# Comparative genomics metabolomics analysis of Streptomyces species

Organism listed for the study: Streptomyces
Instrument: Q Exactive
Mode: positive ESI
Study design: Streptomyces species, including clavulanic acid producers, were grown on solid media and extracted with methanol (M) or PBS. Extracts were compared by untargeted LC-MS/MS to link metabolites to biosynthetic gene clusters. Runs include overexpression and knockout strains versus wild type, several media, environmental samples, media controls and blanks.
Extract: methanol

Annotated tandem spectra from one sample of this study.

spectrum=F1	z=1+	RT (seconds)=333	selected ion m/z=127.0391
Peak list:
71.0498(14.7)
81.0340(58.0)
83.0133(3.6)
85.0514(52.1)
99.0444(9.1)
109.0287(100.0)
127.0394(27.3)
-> The ion is C6H7O3+. Likely class: Phenols. May be an in-source fragment.
Peak assignments: 71.0498 C4H7O+; 81.0340 C5H5O+; 99.0444 C5H7O2+; 109.0287 C6H5O2+; 127.0394 C6H7O3+ precursor

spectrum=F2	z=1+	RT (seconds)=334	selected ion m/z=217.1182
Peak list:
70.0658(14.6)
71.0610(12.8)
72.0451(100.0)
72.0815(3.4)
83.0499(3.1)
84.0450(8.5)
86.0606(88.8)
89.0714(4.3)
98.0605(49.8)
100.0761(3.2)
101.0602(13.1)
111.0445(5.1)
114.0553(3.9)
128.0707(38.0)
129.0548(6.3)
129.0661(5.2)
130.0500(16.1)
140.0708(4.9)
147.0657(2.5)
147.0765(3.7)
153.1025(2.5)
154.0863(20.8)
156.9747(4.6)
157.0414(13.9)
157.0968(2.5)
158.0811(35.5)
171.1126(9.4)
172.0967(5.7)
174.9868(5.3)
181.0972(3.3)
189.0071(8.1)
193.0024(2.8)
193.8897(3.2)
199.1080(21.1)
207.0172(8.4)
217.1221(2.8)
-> Likely formula C9H16N2O4 ([M+H]+, ion C9H17N2O4+).
Peak assignments: 70.0658 C4H8N+; 71.0610 C3H7N2+; 72.0451 C3H6NO+; 84.0450 C4H6NO+; 86.0606 C4H8NO+; 89.0714 C3H9N2O+; 98.0605 C5H8NO+; 101.0602 C5H9O2+; 111.0445 C6H7O2+; 128.0707 C6H10NO2+; 129.0548 C6H9O3+; 129.0661 C5H9N2O2+; 130.0500 C5H8NO3+; 140.0708 C7H10NO2+; 154.0863 C8H12NO2+; 158.0811 C7H12NO3+; 171.1126 C8H15N2O2+; 172.0967 C8H14NO3+; 199.1080 C9H15N2O3+
Structure candidates for C9H16N2O4 [M+H]+, most likely first: CC(=O)NCCCC(=O)NC(C)C(=O)O (in silico) (9%); 4-(3-acetamidopropanoylamino)butanoic acid, CC(=O)NCCC(=O)NCCCC(=O)O (in silico) (6%); other (85%)

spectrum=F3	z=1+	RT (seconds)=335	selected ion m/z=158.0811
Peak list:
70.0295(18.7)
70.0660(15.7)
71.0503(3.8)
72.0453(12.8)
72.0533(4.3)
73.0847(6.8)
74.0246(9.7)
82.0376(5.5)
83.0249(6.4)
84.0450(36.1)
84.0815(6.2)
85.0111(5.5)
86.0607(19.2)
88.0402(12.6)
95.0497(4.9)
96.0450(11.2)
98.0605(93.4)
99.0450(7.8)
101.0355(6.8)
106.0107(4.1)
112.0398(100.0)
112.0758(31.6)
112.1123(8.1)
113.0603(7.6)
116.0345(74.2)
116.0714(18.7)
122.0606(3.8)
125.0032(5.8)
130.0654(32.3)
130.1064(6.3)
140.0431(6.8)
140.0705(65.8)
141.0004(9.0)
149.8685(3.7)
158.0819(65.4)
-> The ion is C7H12NO3+. May be an in-source fragment.
Peak assignments: 70.0295 C3H4NO+; 70.0660 C4H8N+; 72.0453 C3H6NO+; 74.0246 C2H4NO2+; 84.0450 C4H6NO+; 84.0815 C5H10N+; 86.0607 C4H8NO+; 88.0402 C3H6NO2+; 95.0497 C6H7O+; 96.0450 C5H6NO+; 98.0605 C5H8NO+; 99.0450 C5H7O2+; 112.0398 C5H6NO2+; 112.0758 C6H10NO+; 113.0603 C6H9O2+; 116.0345 C4H6NO3+; 116.0714 C5H10NO2+; 140.0705 C7H10NO2+; 158.0819 C7H12NO3+ precursor

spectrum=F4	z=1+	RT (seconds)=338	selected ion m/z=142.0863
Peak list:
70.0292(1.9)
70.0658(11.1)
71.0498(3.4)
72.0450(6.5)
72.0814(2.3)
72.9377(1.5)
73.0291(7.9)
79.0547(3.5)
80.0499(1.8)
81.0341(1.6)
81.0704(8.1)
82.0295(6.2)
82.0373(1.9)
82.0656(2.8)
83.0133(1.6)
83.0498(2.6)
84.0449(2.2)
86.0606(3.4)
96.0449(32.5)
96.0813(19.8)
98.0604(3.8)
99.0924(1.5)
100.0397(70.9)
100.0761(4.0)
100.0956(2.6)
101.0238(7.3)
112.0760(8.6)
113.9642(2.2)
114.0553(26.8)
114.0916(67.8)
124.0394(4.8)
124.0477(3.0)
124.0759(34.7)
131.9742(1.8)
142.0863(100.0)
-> The ion is C7H12NO2+.
Peak assignments: 70.0658 C4H8N+; 71.0498 C4H7O+; 72.0450 C3H6NO+; 73.0291 C3H5O2+; 79.0547 C6H7+; 81.0704 C6H9+; 82.0295 C4H4NO+; 86.0606 C4H8NO+; 96.0449 C5H6NO+; 96.0813 C6H10N+; 98.0604 C5H8NO+; 100.0397 C4H6NO2+; 100.0761 C5H10NO+; 112.0760 C6H10NO+; 114.0553 C5H8NO2+; 114.0916 C6H12NO+; 124.0759 C7H10NO+; 142.0863 C7H12NO2+ precursor

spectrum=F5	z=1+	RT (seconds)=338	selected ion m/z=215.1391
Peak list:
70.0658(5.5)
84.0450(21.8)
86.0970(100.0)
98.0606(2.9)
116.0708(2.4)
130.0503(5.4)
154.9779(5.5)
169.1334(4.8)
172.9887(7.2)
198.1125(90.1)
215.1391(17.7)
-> Likely formula C10H18N2O3 ([M+H]+, ion C10H19N2O3+). Likely class: Carboxylic acids and derivatives.
Peak assignments: 70.0658 C4H8N+; 84.0450 C4H6NO+; 86.0970 C5H12N+; 130.0503 C5H8NO3+; 169.1334 C9H17N2O+; 198.1125 C10H16NO3+; 215.1391 C10H19N2O3+ precursor
Structure candidates for C10H18N2O3 [M+H]+, most likely first: 2-amino-5-oxo-5-piperidin-1-ylpentanoic acid, NC(CCC(=O)N1CCCCC1)C(=O)O (in silico) (13%); other (87%)
